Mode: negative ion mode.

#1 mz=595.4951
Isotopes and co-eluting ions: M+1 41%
141.1275/7 = C9H17O-; 171.1018/10 = C9H15O3-
279.2315/47 = C18H31O2-; 281.2471/20 = C18H33O2-
295.2265/10 = C18H31O3-; 297.2425/30 = C18H33O3-
313.2375/22 = C18H33O4-; 315.2530/36 = C18H35O4-
326.9857/4; 373.3462/11 = C26H45O-
515.4818/4 = C35H63O2- (CH4O4 lost); 559.4717/5 = C36H63O4- (2 H2O lost)
577.4820/14 = C36H65O5- (H2O lost); 595.4930/100 = precursor
Interpretation: Composition C36H67O6-; not identified further. Class: Fatty Acyls. Estimated probability 0.98. RT = 12.0 min CE 35.

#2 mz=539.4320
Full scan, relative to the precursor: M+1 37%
127.1124/3; 141.1280/5 = C9H17O-
171.1022/8 = C9H15O3-; 179.1800/7 = C13H23-
223.1697/8 = C14H23O2-; 241.1803/11 = C14H25O3-
255.2323/7 = C16H31O2-; 279.2321/8 = C18H31O2-
297.2428/33 = C18H33O3-; 313.2379/15
315.2534/100 = C18H35O4-; 335.2948/6
521.4203/15; 539.4306/70 = precursor
Interpretation: Ion C32H59O6-, likely [M-H]- of C32H60O6; structure open. Class: Fatty Acyls. Estimated probability 0.96. RT = 11.6 min CE 35.

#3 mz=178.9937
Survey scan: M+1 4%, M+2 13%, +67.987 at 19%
68.9953/100 = CF3-; 92.9952/26 = C3F3- (CHF3O lost)
108.9900/41 = C3F3O- (CHF3 lost); 158.9867/15 = C4F5O- (HF lost)
178.9927/7 = precursor
Interpretation: Composition C4HF6O-; not identified further. Estimated probability 0.98. RT = 11.7 min CE 35.

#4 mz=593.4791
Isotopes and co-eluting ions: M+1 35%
141.1279/7 = C9H17O-; 171.1020/14 = C9H15O3-
201.1123/8 = C10H17O4-; 277.2160/16 = C18H29O2-
279.2318/8 = C18H31O2-; 295.2268/9 = C18H31O3-
297.2422/19 = C18H33O3-; 313.2371/7 = C18H33O4-
315.2531/42 = C18H35O4-; 368.9953/6
371.3306/13 = C26H43O-; 557.4559/8 = C36H61O4- (2 H2O lost)
575.4657/15 = C36H63O5- (H2O lost); 593.4774/100 = precursor
Interpretation: Ion C36H65O6-, likely [M-H]- of C36H66O6; structure open. Class: Fatty Acyls. Estimated probability 0.97. RT = 11.6 min CE 35.

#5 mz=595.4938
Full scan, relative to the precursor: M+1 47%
141.1277/9 = C9H17O-; 171.1017/15 = C9H15O3-
279.2314/33 = C18H31O2-; 281.2472/8 = C18H33O2-
297.2423/26 = C18H33O3-; 313.2372/13 = C18H33O4-
315.2528/42 = C18H35O4-; 326.9852/9
370.9924/7; 373.3461/9 = C26H45O-
423.3821/7 = C27H51O3-; 559.4683/8
577.4803/15 = C36H65O5- (H2O lost); 595.4914/100 = precursor
Interpretation: Composition C36H67O6-; not identified further. Class: Fatty Acyls. Estimated probability 0.98. RT = 11.9 min CE 35.

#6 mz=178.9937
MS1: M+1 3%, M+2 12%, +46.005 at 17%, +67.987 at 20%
68.9953/100 = CF3-; 92.9952/34 = C3F3- (CHF3O lost)
108.9901/43 = C3F3O- (CHF3 lost); 158.9867/16 = C4F5O- (HF lost)
178.9927/7 = precursor
Interpretation: Composition C4HF6O-; not identified further. Estimated probability 0.98. RT = 11.9 min CE 35.

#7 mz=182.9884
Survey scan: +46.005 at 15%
68.9953/100 = CF3-; 112.9849/24 = C2F3O2- (CHF3 lost)
116.9951/7
Interpretation: Composition C3HF6O2-; not identified further. Class: Organooxygen compounds. Estimated probability 0.92. RT = 12.0 min CE 35.

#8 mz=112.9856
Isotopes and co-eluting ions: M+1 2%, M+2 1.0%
44.9977/55; 68.9953/100 = CF3- (CO2 lost)
Interpretation: Composition C2F3O2-; not identified further. May be an in-source fragment. Estimated probability 0.98. RT = 11.8 min CE 35.

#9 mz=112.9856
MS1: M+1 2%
44.9977/36; 68.9953/100 = CF3- (CO2 lost)
Interpretation: Composition C2F3O2-; not identified further. Class: Carboxylic acids and derivatives. May be an in-source fragment. Estimated probability 0.98. RT = 11.6 min CE 35.

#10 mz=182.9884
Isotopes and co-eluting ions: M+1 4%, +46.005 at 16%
68.9953/100 = CF3-; 112.9849/27 = C2F3O2- (CHF3 lost)
116.9951/7
Interpretation: Composition C3HF6O2-; not identified further. Class: Organooxygen compounds. Estimated probability 0.92. RT = 11.8 min CE 35.

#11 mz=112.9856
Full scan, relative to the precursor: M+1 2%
44.9977/56; 68.9953/100 = CF3- (CO2 lost)
Interpretation: Composition C2F3O2-; not identified further. Class: Carboxylic acids and derivatives. May be an in-source fragment. Estimated probability 0.98. RT = 11.8 min CE 35.

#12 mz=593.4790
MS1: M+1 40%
141.1278/8 = C9H17O-; 171.1019/20 = C9H15O3-
201.1123/8 = C10H17O4-; 277.2161/11 = C18H29O2-
279.2317/14 = C18H31O2-; 295.2266/6 = C18H31O3-
297.2426/15 = C18H33O3-; 313.2376/6 = C18H33O4-
315.2530/12 = C18H35O4-; 371.3306/20 = C26H43O-
415.3211/7; 557.4561/8 = C36H61O4- (2 H2O lost)
575.4670/16; 593.4779/100 = precursor
Interpretation: Ion C36H65O6-, likely [M-H]- of C36H66O6; structure open. Class: Fatty Acyls. Estimated probability 0.93. RT = 11.8 min CE 35.

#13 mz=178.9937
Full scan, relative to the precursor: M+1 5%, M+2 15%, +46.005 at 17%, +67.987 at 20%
68.9953/100 = CF3-; 92.9952/33 = C3F3- (CHF3O lost)
108.9900/42 = C3F3O- (CHF3 lost); 158.9866/15 = C4F5O- (HF lost)
178.9927/7 = precursor
Interpretation: Composition C4HF6O-; not identified further. Estimated probability 0.98. RT = 12.0 min CE 35.

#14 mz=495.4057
112.9850/9; 169.1590/44 = C11H21O-
179.1433/19 = C12H19O-; 197.1539/43 = C12H21O2-
213.1488/11 = C12H21O3-; 215.1643/62 = C12H23O3-
262.9930/9; 264.9880/8
279.2317/50 = C18H31O2-; 297.2427/55 = C18H33O3-
302.9844/8; 330.9799/9
477.3936/15 = C30H53O4- (H2O lost); 495.4044/100 = precursor
Interpretation: Composition C30H55O5-; not identified further. Class: Fatty Acyls. Estimated probability 1.00. RT = 11.8 min CE 35.

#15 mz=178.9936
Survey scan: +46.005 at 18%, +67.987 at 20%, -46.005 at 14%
68.9953/100 = CF3-; 92.9952/34 = C3F3- (CHF3O lost)
108.9901/43 = C3F3O- (CHF3 lost); 158.9867/17 = C4F5O- (HF lost)
178.9928/7 = precursor
Interpretation: Composition C4HF6O-; not identified further. Estimated probability 0.98. RT = 11.6 min CE 35.

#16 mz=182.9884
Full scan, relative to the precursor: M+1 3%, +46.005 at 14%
68.9953/100 = CF3-; 112.9849/27 = C2F3O2- (CHF3 lost)
116.9951/5
Interpretation: Composition C3HF6O2-; not identified further. Class: Organooxygen compounds. Estimated probability 0.92. RT = 11.9 min CE 35.

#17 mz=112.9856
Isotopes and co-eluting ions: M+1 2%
44.9977/52; 68.9953/100 = CF3- (CO2 lost)
Interpretation: Composition C2F3O2-; not identified further. May be an in-source fragment. Estimated probability 0.98. RT = 11.9 min CE 35.

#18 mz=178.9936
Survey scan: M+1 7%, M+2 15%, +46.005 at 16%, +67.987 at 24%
68.9953/100 = CF3-; 92.9952/30 = C3F3- (CHF3O lost)
108.9900/39 = C3F3O- (CHF3 lost); 158.9867/16 = C4F5O- (HF lost)
178.9927/6 = precursor
Interpretation: Composition C4HF6O-; not identified further. Estimated probability 0.98. RT = 11.8 min CE 35.

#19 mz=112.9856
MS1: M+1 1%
44.9977/60; 68.9953/100 = CF3- (CO2 lost)
Interpretation: Composition C2F3O2-; not identified further. Class: Carboxylic acids and derivatives. May be an in-source fragment. Estimated probability 0.98. RT = 11.6 min CE 35.

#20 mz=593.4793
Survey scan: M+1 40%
141.1277/6 = C9H17O-; 171.1018/16 = C9H15O3-
277.2160/12 = C18H29O2-; 279.2315/9 = C18H31O2-
295.2267/7 = C18H31O3-; 297.2424/12 = C18H33O3-
313.2376/4 = C18H33O4-; 315.2530/26 = C18H35O4-
371.3307/16 = C26H43O-; 415.3207/4
421.3678/6; 557.4561/9 = C36H61O4- (2 H2O lost)
575.4664/18 = C36H63O5- (H2O lost); 593.4776/100 = precursor
Interpretation: Ion C36H65O6-, likely [M-H]- of C36H66O6; structure open. Class: Fatty Acyls. Estimated probability 0.92. RT = 11.7 min CE 35.

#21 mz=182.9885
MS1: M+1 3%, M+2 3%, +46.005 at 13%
68.9953/100 = CF3-; 112.9849/27 = C2F3O2- (CHF3 lost)
116.9951/6
Interpretation: Composition C3HF6O2-; not identified further. Class: Organooxygen compounds. Estimated probability 0.92. RT = 11.7 min CE 35.

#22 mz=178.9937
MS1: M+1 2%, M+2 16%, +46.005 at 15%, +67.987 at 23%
68.9953/100 = CF3-; 92.9952/32 = C3F3- (CHF3O lost)
108.9901/37 = C3F3O- (CHF3 lost); 158.9868/15 = C4F5O- (HF lost)
178.9927/6 = precursor
Interpretation: Composition C4HF6O-; not identified further. Estimated probability 0.98. RT = 11.9 min CE 35.

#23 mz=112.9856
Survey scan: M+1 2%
44.9977/55; 68.9953/100 = CF3- (CO2 lost)
Interpretation: Composition C2F3O2-; not identified further. Class: Carboxylic acids and derivatives. May be an in-source fragment. Estimated probability 0.98. RT = 12.0 min CE 35.

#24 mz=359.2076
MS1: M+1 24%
59.0134/6 = C2H3O2-; 65.0028/19 = C4HO-
83.0134/9 = C4H3O2-; 92.9952/11
111.0081/90 = C5H3O3-; 112.9874/27 = C4HO4-
136.9873/10; 143.1070/100 = C8H15O2-
167.1070/16 = C10H15O2-; 185.1174/20 = C10H17O3-
213.1122/43 = C11H17O4-; 215.0913/18 = C10H15O5-
239.0915/28; 254.9852/18
Interpretation: Ion C18H31O7-, likely [M-H]- of C18H32O7; structure open. Class: Carboxylic acids and derivatives. Estimated probability 1.00. RT = 11.6 min CE 35.
Ranked candidates for C18H32O7 [M-H]-: CCCCCCOC(=O)CC(O)(CC(=O)OCCCCCC)C(=O)O 44% | 5-hexoxy-3-hexoxycarbonyl-3-hydroxy-5-oxopentanoic acid, CCCCCCOC(=O)CC(O)(CC(=O)O)C(=O)OCCCCCC 5% | other 51%

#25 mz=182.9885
68.9953/100 = CF3-; 112.9849/27 = C2F3O2- (CHF3 lost)
116.9951/7
Interpretation: Composition C3HF6O2-; not identified further. Class: Organooxygen compounds. Estimated probability 0.92. RT = 11.8 min CE 35.

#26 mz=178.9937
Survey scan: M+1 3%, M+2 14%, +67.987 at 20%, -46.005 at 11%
68.9953/100 = CF3-; 92.9952/29 = C3F3- (CHF3O lost)
108.9901/41 = C3F3O- (CHF3 lost); 158.9867/13 = C4F5O- (HF lost)
178.9928/6 = precursor
Interpretation: Composition C4HF6O-; not identified further. Estimated probability 0.98. RT = 11.8 min CE 35.

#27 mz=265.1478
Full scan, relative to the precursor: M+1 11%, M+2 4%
68.9953/6; 96.9595/100 = HO4S-
265.1465/10 = precursor
Interpretation: Dodecyl sulfate, CCCCCCCCCCCCOS(=O)(=O)O or a close isomer (C12H26O4S, [M-H]-). Class: Organic sulfuric acids and derivatives. Estimated probability 0.91. RT = 11.7 min CE 35.
Ranked candidates for C12H26O4S [M-H]-: Dodecyl sulfate, CCCCCCCCCCCCOS(=O)(=O)O 91% | other 9%

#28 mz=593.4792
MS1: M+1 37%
141.1276/5 = C9H17O-; 171.1017/7 = C9H15O3-
201.1122/7 = C10H17O4-; 277.2159/14 = C18H29O2-
279.2314/8 = C18H31O2-; 295.2268/7 = C18H31O3-
297.2424/18 = C18H33O3-; 313.2377/6 = C18H33O4-
315.2530/32 = C18H35O4-; 371.3306/13 = C26H43O-
513.4664/4 = C35H61O2- (CH4O4 lost); 557.4571/8
575.4663/15 = C36H63O5- (H2O lost); 593.4777/100 = precursor
Interpretation: Ion C36H65O6-, likely [M-H]- of C36H66O6; structure open. Class: Fatty Acyls. Estimated probability 0.90. RT = 11.9 min CE 35.

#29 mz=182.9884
66.9985/3; 68.9953/100 = CF3-
112.9849/26 = C2F3O2- (CHF3 lost); 116.9951/7
Interpretation: Composition C3HF6O2-; not identified further. Class: Organooxygen compounds. Estimated probability 0.92. RT = 11.9 min CE 35.

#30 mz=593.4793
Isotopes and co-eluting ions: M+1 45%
171.1018/14 = C9H15O3-; 201.1122/7 = C10H17O4-
277.2159/18 = C18H29O2-; 279.2317/12 = C18H31O2-
295.2266/13 = C18H31O3-; 297.2426/21 = C18H33O3-
313.2378/11; 315.2531/31 = C18H35O4-
341.0016/6; 368.9951/5
371.3302/8 = C26H43O-; 557.4558/7 = C36H61O4- (2 H2O lost)
575.4664/14 = C36H63O5- (H2O lost); 593.4778/100 = precursor
Interpretation: Ion C36H65O6-, likely [M-H]- of C36H66O6; structure open. Class: Fatty Acyls. Estimated probability 0.98. RT = 11.9 min CE 35.

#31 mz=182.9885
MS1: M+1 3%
68.9953/100 = CF3-; 112.9849/26 = C2F3O2- (CHF3 lost)
116.9951/9
Interpretation: Composition C3HF6O2-; not identified further. Class: Organooxygen compounds. Estimated probability 0.92. RT = 11.6 min CE 35.

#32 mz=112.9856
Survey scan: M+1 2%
44.9977/61; 68.9953/100 = CF3- (CO2 lost)
Interpretation: Composition C2F3O2-; not identified further. Class: Carboxylic acids and derivatives. May be an in-source fragment. Estimated probability 0.98. RT = 11.7 min CE 35.

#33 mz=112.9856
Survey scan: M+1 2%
44.9977/55; 68.9953/100 = CF3- (CO2 lost)
Interpretation: Composition C2F3O2-; not identified further. Class: Carboxylic acids and derivatives. May be an in-source fragment. Estimated probability 0.98. RT = 11.9 min CE 35.

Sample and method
Organism: Homo sapiens
Mass spectrometer: Thermo Orbitrap Fusion Lumos Tribrid
Preparation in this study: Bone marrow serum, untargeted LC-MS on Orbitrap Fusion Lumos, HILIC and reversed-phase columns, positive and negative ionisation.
Treatment: CD19 CAR T cell therapy
Method: reversed-phase negative
Material: bone marrow serum
Clinical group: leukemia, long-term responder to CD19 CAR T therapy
Time: day 28 after CAR T infusion
Data set: Immunometabolic determinants of long-term response in bone marrow of the leukemia patients receiving CD19 CAR T cell therapy
